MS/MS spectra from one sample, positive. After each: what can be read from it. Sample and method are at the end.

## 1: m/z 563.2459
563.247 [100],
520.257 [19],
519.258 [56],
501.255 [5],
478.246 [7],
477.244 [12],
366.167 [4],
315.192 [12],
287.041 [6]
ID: Likely formula C27H40O11 ([M+Na]+, ion C27H40NaO11+). RT = 292 s.
Peak assignments: 563.247 C27H40NaO11+ precursor; 519.258 C26H40NaO9+; 477.244 C24H38NaO8+; 315.192 C18H28NaO3+

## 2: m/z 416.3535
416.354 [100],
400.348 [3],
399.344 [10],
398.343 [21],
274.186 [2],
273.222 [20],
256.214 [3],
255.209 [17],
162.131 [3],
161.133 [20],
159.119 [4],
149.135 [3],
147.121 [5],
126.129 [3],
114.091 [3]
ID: Composition C27H46NO2+; not identified further. Class: Steroids and steroid derivatives. May be an in-source fragment. RT = 274 s.
Peak assignments: 416.354 C27H46NO2+ precursor; 398.343 C27H44NO+; 273.222 C19H29O+; 161.133 C12H17+; 149.135 C11H17+; 126.129 C8H16N+; 114.091 C6H12NO+

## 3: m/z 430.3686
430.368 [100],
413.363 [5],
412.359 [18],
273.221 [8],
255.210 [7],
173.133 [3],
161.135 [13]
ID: Composition C28H48NO2+; not identified further. RT = 283 s.
Peak assignments: 430.368 C28H48NO2+ precursor; 412.359 C28H46NO+; 273.221 C19H29O+; 255.210 C19H27+; 173.133 C13H17+

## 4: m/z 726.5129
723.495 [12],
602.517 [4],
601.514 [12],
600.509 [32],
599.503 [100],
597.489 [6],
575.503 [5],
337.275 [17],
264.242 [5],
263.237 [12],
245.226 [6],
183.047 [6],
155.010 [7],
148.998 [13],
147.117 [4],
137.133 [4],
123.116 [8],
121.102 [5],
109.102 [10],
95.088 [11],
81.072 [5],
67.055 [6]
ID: Level 4: C40H72NO8P | [M+H]+. RT = 566 s.
Peak assignments: 337.275 C21H37O3+; 263.237 C18H31O+; 245.226 C18H29+; 155.010 C3H8O5P+; 147.117 C11H15+; 137.133 C10H17+; 123.116 C9H15+; 121.102 C9H13+; 109.102 C8H13+; 67.055 C5H7+

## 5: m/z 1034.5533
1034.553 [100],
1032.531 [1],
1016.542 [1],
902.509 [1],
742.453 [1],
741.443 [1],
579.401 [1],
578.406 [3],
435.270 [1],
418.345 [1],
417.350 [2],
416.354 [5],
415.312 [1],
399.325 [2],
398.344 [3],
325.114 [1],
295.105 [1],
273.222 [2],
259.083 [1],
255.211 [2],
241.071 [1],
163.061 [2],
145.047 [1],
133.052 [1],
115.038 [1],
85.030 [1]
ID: Composition C50H84NO21+; not identified further. Class: Steroids and steroid derivatives. RT = 273 s.
Peak assignments: 1034.553 C50H84NO21+ precursor; 1016.542 C50H82NO20+; 741.443 C39H65O13+; 578.406 C33H56NO7+; 435.270 C32H35O+; 417.350 C31H45+; 416.354 C27H46NO2+; 399.325 C27H43O2+; 398.344 C27H44NO+; 325.114 C12H21O10+; 295.105 C11H19O9+; 273.222 C19H29O+; 259.083 C11H15O7+; 255.211 C19H27+; 241.071 C11H13O6+; 163.061 C6H11O5+; 115.038 C5H7O3+; 85.030 C4H5O2+

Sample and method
Source given for the study: food metagenome
Instrument: maXis
Run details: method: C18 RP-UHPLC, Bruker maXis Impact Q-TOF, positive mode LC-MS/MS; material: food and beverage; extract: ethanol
Dataset: Global Foodomics dataset 3500
